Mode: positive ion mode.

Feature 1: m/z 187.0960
{"peakList": [[123.079, 100, "C8H11O+"], [151.073, 61, "C9H11O2+"], [141.091, 24, "C8H13O2+"], [105.067, 17], [125.058, 17, "C7H9O2+"], [169.084, 16, "C9H13O3+"], [125.094, 13, "C8H13O+"], [187.094, 11, "C9H15O4+ precursor"], [101.932, 10], [117.073, 10]]}
-> The ion is C9H15O4+. Estimated probability 0.94. Retention time: 2.4 min.
Possible structures for C9H14O4 [M+H]+ (probability): dihydroaspyrone, CC(O)CC1=CC(O)C(C)OC1=O (14%); CC1CC2C(O)CCC2(O)C(=O)O1 (5%); something else (81%)

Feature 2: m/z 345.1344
{"peakList": [[163.075, 100, "C10H11O2+"], [211.075, 92, "C14H11O2+"], [291.099, 42, "C19H15O3+"], [309.111, 39, "C19H17O4+"], [105.033, 34, "C7H5O+"], [263.106, 25, "C18H15O2+"], [225.090, 22, "C15H13O2+"], [212.076, 20], [202.076, 12], [310.115, 11]]}
-> C19H21O6+; most likely C19H20O6 as [M+H]+. No structure assigned. Estimated probability 0.90. Retention time: 2.6 min.
Possible structures for C19H20O6 [M+H]+ (probability): carpinontriol B, O=C1CCc2ccc(O)c(c2)-c2cc(ccc2O)CC(O)C(O)C1O (13%); Carpinontriol A, O=C1CC(O)C(O)Cc2ccc(O)c(c2)-c2cc(ccc2O)CC1O (11%); O=C1CC(O)Cc2ccc(O)c(c2)-c2cc(ccc2O)CC(O)C1O (4%); something else (72%)

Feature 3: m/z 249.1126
{"peakList": [[249.111, 100, "C14H17O4+ precursor"], [115.052, 15, "C9H7+"], [204.078, 15], [187.075, 15, "C12H11O2+"], [141.068, 13, "C11H9+"], [129.067, 11], [128.060, 9], [160.049, 8], [159.079, 7, "C11H11O+"], [216.077, 7]]}
-> The ion is C14H17O4+. Estimated probability 1.00. Retention time: 2.6 min.

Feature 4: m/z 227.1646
{"peakList": [[209.151, 100, "C13H21O2+"], [151.111, 87, "C10H15O+"], [109.100, 67, "C8H13+"], [127.110, 48, "C8H15O+"], [167.143, 45, "C11H19O+"], [169.121, 35, "C10H17O2+"], [173.131, 32, "C13H17+"], [107.085, 29, "C8H11+"], [123.080, 29, "C8H11O+"], [191.142, 25, "C13H19O+"]]}
-> C13H23O3+; most likely C13H22O3 as [M+H]+. No structure assigned. Estimated probability 0.93. Retention time: 2.9 min.

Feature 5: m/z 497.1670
{"peakList": [[151.038, 100, "C8H7O3+"], [313.091, 43, "C14H17O8+"], [185.078, 41, "C9H13O4+"], [169.049, 31, "C8H9O4+"], [295.079, 27, "C14H15O7+"], [125.058, 13, "C7H9O2+"], [152.041, 11], [297.146, 10, "C19H21O3+"], [186.083, 9], [314.092, 9]]}
-> C23H29O12+; most likely C23H28O12 as [M+H]+. No structure assigned. Likely class: Tannins. Estimated probability 0.95. Retention time: 3.3 min.
Possible structures for C23H28O12 [M+H]+ (probability): COc1cc(C(=O)OCC2OC(Oc3cc(OC)c(OC)c(OC)c3)C(O)C(O)C2O)ccc1O (52%); something else (48%)

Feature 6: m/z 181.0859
{"peakList": [[105.032, 100, "C7H5O+"], [123.043, 16, "C7H7O2+"], [163.075, 11, "C10H11O2+"], [106.036, 10], [163.130, 8], [91.056, 6], [156.137, 6], [141.955, 5], [181.086, 5, "C10H13O3+ precursor"]]}
-> C10H13O3+; most likely C10H12O3 as [M+H]+. No structure assigned. Likely class: Benzene and substituted derivatives. Estimated probability 0.97. Retention time: 3.4 min.
Possible structures for C10H12O3 [M+H]+ (probability): 2-hydroxypropyl benzoate, CC(O)COC(=O)c1ccccc1 (38%); 1-hydroxypropan-2-yl benzoate, CC(CO)OC(=O)c1ccccc1 (4%); something else (58%)

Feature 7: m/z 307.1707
{"peakList": [[131.048, 100, "C9H7O+"], [307.168, 82, "C21H23O2+ precursor"], [107.048, 77, "C7H7O+"], [187.111, 48, "C13H15O+"], [133.064, 35, "C9H9O+"], [213.127, 34, "C15H17O+"], [173.096, 29, "C12H13O+"], [188.115, 22], [147.079, 18, "C10H11O+"], [129.070, 17, "C10H9+"]]}
-> The ion is C21H23O2+. Estimated probability 0.98. Retention time: 3.5 min.

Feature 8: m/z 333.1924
{"peakList": [[115.075, 100, "C6H11O2+"], [201.111, 49, "C10H17O4+"], [149.058, 29, "C9H9O2+"], [315.181, 23, "C16H27O6+"], [273.168, 13, "C14H25O5+"], [202.114, 10], [105.032, 8, "C7H5O+"], [129.055, 7, "C6H9O3+"], [331.189, 7], [116.076, 6]]}
-> C16H29O7+; most likely C16H28O7 as [M+H]+. No structure assigned. Estimated probability 0.93. Retention time: 4.2 min.

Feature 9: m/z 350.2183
{"peakList": [[115.074, 100, "C6H11O2+"], [201.111, 40, "C10H17O4+"], [273.166, 17, "C14H25O5+"], [315.179, 14, "C16H27O6+"], [116.078, 11], [333.190, 7, "C16H29O7+"], [316.180, 6], [129.054, 5, "C6H9O3+"], [109.062, 4], [133.086, 4, "C6H13O3+"]]}
-> C16H32NO7+; most likely C16H28O7 as [M+NH4]+. No structure assigned. Estimated probability 0.93. Retention time: 4.2 min.

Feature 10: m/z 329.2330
{"peakList": [[293.210, 100, "C18H29O3+"], [149.058, 58, "C9H9O2+"], [157.121, 57, "C9H17O2+"], [295.224, 40], [311.222, 40, "C18H31O4+"], [155.103, 33], [139.111, 30, "C9H15O+"], [195.137, 27, "C12H19O2+"], [275.202, 22, "C18H27O2+"], [277.212, 21]]}
-> The ion is C18H33O5+. Estimated probability 0.98. Retention time: 4.4 min.

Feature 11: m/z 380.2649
{"peakList": [[201.110, 100, "C10H17O4+"], [245.138, 39], [345.225, 39, "C18H33O6+"], [363.238, 31, "C18H35O7+"], [163.132, 22, "C8H19O3+"], [273.167, 21], [155.069, 16, "C8H11O3+"], [111.044, 15, "C6H7O2+"], [129.052, 14], [346.230, 13]]}
-> C18H38NO7+; most likely C18H34O7 as [M+NH4]+. No structure assigned. Estimated probability 0.96. Retention time: 4.7 min.

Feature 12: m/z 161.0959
{"peakList": [[161.096, 100, "C11H13O+ precursor"], [105.033, 72, "C7H5O+"], [103.053, 13, "C8H7+"], [146.071, 10], [106.060, 7], [115.056, 7], [131.050, 6, "C9H7O+"], [152.105, 6], [91.057, 6], [135.081, 6, "C9H11O+"]]}
-> The ion is C11H13O+. Estimated probability 1.00. Retention time: 4.7 min.
Possible structures for C11H14O2 [M+H-H2O]+ (probability): 4-tert-Butylbenzoic acid, CC(C)(C)c1ccc(C(=O)O)cc1 (30%); something else (70%)

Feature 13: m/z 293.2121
{"peakList": [[275.199, 100, "C18H27O2+"], [293.210, 45, "C18H29O3+ precursor"], [223.132, 22, "C13H19O3+"], [276.201, 21], [257.189, 18, "C18H25O+"], [107.047, 14, "C7H7O+"], [149.096, 14, "C10H13O+"], [107.083, 11, "C8H11+"], [177.090, 10, "C11H13O2+"], [121.099, 10, "C9H13+"]]}
-> The ion is C18H29O3+. Estimated probability 0.99. Retention time: 4.8 min.

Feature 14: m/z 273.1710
{"peakList": [[273.169, 100, "C14H25O5+ precursor"], [201.111, 15, "C10H17O4+"], [111.043, 13, "C6H7O2+"], [129.054, 12, "C6H9O3+"], [183.100, 6, "C10H15O3+"], [101.059, 4, "C5H9O2+"], [112.046, 2], [147.063, 2, "C6H11O4+"], [130.057, 2], [202.114, 1]]}
-> The ion is C14H25O5+. Estimated probability 0.98. Retention time: 5.2 min.

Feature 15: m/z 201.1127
{"peakList": [[201.111, 100, "C10H17O4+ precursor"], [111.044, 62, "C6H7O2+"], [129.053, 58, "C6H9O3+"], [101.059, 22, "C5H9O2+"], [130.060, 5], [112.047, 5], [147.065, 4, "C6H11O4+"], [144.098, 4], [155.107, 4, "C9H15O2+"], [183.105, 4]]}
-> The ion is C10H17O4+. Estimated probability 1.00. Retention time: 5.3 min.
Possible structures (probability): 1,6-dioxacyclododecane-7,12-dione, O=C1CCCCC(=O)OCCCCO1 as [M+H]+ (25%); 2-methyl-1,5-dioxacycloundecane-6,11-dione, CC1CCOC(=O)CCCCC(=O)O1 as [M+H]+ (7%); 6-(2-hydroxybutoxy)-6-oxohexanoic acid, CCC(O)COC(=O)CCCCC(=O)O as [M+H-H2O]+ (6%); 3-methyl-1,5-dioxacycloundecane-6,11-dione, CC1COC(=O)CCCCC(=O)OC1 as [M+H]+ (5%); 2,3-dimethyl-1,4-dioxecane-5,10-dione, CC1OC(=O)CCCCC(=O)OC1C as [M+H]+ (4%); something else (53%)

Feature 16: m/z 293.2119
{"peakList": [[293.210, 100, "C18H29O3+ precursor"], [151.111, 45, "C10H15O+"], [177.125, 12, "C12H17O+"], [275.200, 11, "C18H27O2+"], [257.188, 6, "C18H25O+"], [139.108, 5], [161.093, 4], [152.111, 4], [99.079, 3, "C6H11O+"], [247.206, 3, "C17H27O+"]]}
-> The ion is C18H29O3+. Estimated probability 0.95. Retention time: 5.6 min.
Possible structures for C18H28O3 [M+H]+ (probability): Mueggelone, CCC=CCC1OC1C=CC1CCCCCCCC(=O)O1 (14%); 12,13(S)-EOTrE, CCC=CCC1OC1=CC=CCCCCCCCC(=O)O (11%); something else (75%)

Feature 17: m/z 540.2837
{"peakList": [[177.090, 100, "C11H13O2+"], [377.194, 54, "C21H29O6+"], [201.111, 48, "C10H17O4+"], [105.033, 24, "C7H5O+"], [401.215, 13, "C20H33O8+"], [378.198, 9], [178.094, 9], [111.043, 9, "C6H7O2+"], [505.241, 8, "C27H37O9+"], [395.205, 8, "C21H31O7+"]]}
-> C27H42NO10+; most likely C27H38O10 as [M+NH4]+. No structure assigned. Estimated probability 0.98. Retention time: 5.7 min.

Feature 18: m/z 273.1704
{"peakList": [[273.170, 100, "C14H25O5+ precursor"], [201.113, 32, "C10H17O4+"], [111.043, 31, "C6H7O2+"], [129.054, 29, "C6H9O3+"], [101.058, 9, "C5H9O2+"], [183.104, 8], [131.056, 6], [155.104, 5, "C9H15O2+"], [145.121, 4, "C8H17O2+"], [257.246, 4]]}
-> The ion is C14H25O5+. Estimated probability 0.98. Retention time: 6.1 min.

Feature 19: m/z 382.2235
{"peakList": [[177.090, 100, "C11H13O2+"], [105.032, 21, "C7H5O+"], [178.091, 12], [243.160, 11], [129.053, 10, "C6H9O3+"], [106.035, 8], [171.101, 8, "C9H15O3+"], [143.106, 5, "C8H15O2+"]]}
-> C20H32NO6+; most likely C20H28O6 as [M+NH4]+. No structure assigned. Estimated probability 0.95. Retention time: 6.2 min.

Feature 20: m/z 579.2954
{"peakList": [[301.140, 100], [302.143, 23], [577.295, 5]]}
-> The ion is C32H44NaO8+. Estimated probability 0.91. Retention time: 6.3 min.

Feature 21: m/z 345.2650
{"peakList": [[129.054, 100, "C6H9O3+"], [163.074, 63, "C10H11O2+"], [255.194, 43, "C15H27O3+"], [111.044, 30, "C6H7O2+"], [105.032, 22, "C7H5O+"], [101.059, 19, "C5H9O2+"], [164.077, 11], [256.197, 11], [130.057, 10], [201.108, 9]]}
-> C19H37O5+; most likely C19H36O5 as [M+H]+. No structure assigned. Estimated probability 0.96. Retention time: 6.3 min.

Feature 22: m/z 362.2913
{"peakList": [[163.074, 100, "C10H11O2+"], [255.195, 76], [129.054, 47, "C6H9O3+"], [105.033, 26, "C7H5O+"], [273.207, 20], [256.198, 13], [201.110, 8], [101.058, 7, "C5H9O2+"], [106.035, 6], [164.079, 6]]}
-> C19H40NO5+; most likely C19H36O5 as [M+NH4]+. No structure assigned. Likely class: Fatty Acyls. Estimated probability 0.98. Retention time: 6.3 min.

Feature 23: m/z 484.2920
{"peakList": [[177.090, 100, "C11H13O2+"], [349.162, 25], [105.032, 21, "C7H5O+"], [178.093, 19], [345.227, 11, "C18H33O6+"], [163.135, 9], [111.044, 8, "C6H7O2+"], [123.044, 7, "C7H7O2+"], [350.165, 7], [283.173, 6, "C12H27O7+"]]}
-> C25H42NO8+; most likely C25H38O8 as [M+NH4]+. No structure assigned. Estimated probability 0.92. Retention time: 6.4 min.

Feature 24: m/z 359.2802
{"peakList": [[163.074, 100, "C10H11O2+"], [201.110, 58, "C10H17O4+"], [129.053, 51, "C6H9O3+"], [341.265, 44, "C20H37O4+"], [105.033, 21, "C7H5O+"], [111.041, 20], [141.164, 17, "C10H21+"], [164.079, 15], [147.063, 12, "C6H11O4+"], [183.099, 11, "C10H15O3+"]]}
-> C20H39O5+; most likely C20H38O5 as [M+H]+. No structure assigned. Estimated probability 0.95. Retention time: 6.6 min.

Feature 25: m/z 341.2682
{"peakList": [[341.266, 100, "C20H37O4+ precursor"], [163.074, 26, "C10H11O2+"], [105.033, 14, "C7H5O+"], [161.095, 13, "C11H13O+"], [205.120, 11], [106.035, 3], [105.072, 2], [324.228, 2], [206.122, 2], [162.102, 2]]}
-> The ion is C20H37O4+. Another ion of the same compound would help confirm this. Estimated probability 0.92. Retention time: 6.7 min.

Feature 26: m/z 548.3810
{"peakList": [[273.167, 100, "C14H25O5+"], [313.236, 95, "C18H33O4+"], [401.217, 50], [201.112, 48, "C10H17O4+"], [513.338, 30, "C28H49O8+"], [531.353, 29, "C28H51O9+"], [111.042, 23, "C6H7O2+"], [101.058, 21, "C5H9O2+"], [314.239, 20], [129.054, 18, "C6H9O3+"]]}
-> C28H54NO9+; most likely C28H50O9 as [M+NH4]+. No structure assigned. Likely class: Fatty Acyls. Estimated probability 0.97. Retention time: 6.9 min.

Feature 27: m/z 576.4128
{"peakList": [[341.268, 100, "C20H37O4+"], [559.383, 82, "C30H55O9+"], [487.325, 62, "C26H47O8+"], [541.372, 61, "C30H53O8+"], [415.229, 58], [111.043, 54, "C6H7O2+"], [215.125, 40, "C11H19O4+"], [101.058, 37, "C5H9O2+"], [287.183, 34, "C15H27O5+"], [560.384, 33]]}
-> The ion is C30H58NO9+. Estimated probability 0.94. Retention time: 7.2 min.

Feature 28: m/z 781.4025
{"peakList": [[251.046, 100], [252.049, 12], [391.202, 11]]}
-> The ion is C44H63O8P2+. Estimated probability 1.00. Retention time: 7.4 min.
Possible structures for C22H31O4P [2M+H]+ (probability): Isodecyl diphenyl phosphate, CC(C)CCCCCCCOP(=O)(Oc1ccccc1)Oc1ccccc1 (30%); decyl diphenyl phosphate, CCCCCCCCCCOP(=O)(Oc1ccccc1)Oc1ccccc1 (11%); diphenyl 2-propylheptyl phosphate, CCCCCC(CCC)COP(=O)(Oc1ccccc1)Oc1ccccc1 (3%); 3,7-dimethyloctyl diphenyl phosphate, CC(C)CCCC(C)CCOP(=O)(Oc1ccccc1)Oc1ccccc1 (3%); something else (53%)

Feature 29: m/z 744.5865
{"peakList": [[744.582, 100, "C38H82NO12+ precursor"], [727.554, 15, "C38H79O12+"], [728.556, 7], [177.113, 3, "C8H17O4+"], [385.233, 2, "C24H33O4+"], [729.556, 2], [219.121, 2, "C10H19O5+"], [133.084, 2, "C6H13O3+"], [117.089, 2, "C6H13O2+"], [309.192, 2]]}
-> The ion is C38H82NO12+. Estimated probability 0.97. Retention time: 7.9 min.

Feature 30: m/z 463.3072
{"peakList": [[177.090, 100, "C11H13O2+"], [105.033, 19, "C7H5O+"], [341.267, 14, "C20H37O4+"], [178.093, 12], [129.055, 6, "C6H9O3+"]]}
-> C27H43O6+; most likely C27H42O6 as [M+H]+. No structure assigned. Estimated probability 0.97. Retention time: 8.0 min.

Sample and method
Species: Homo sapiens
Instrument: maXis
Material: skin swab
Study: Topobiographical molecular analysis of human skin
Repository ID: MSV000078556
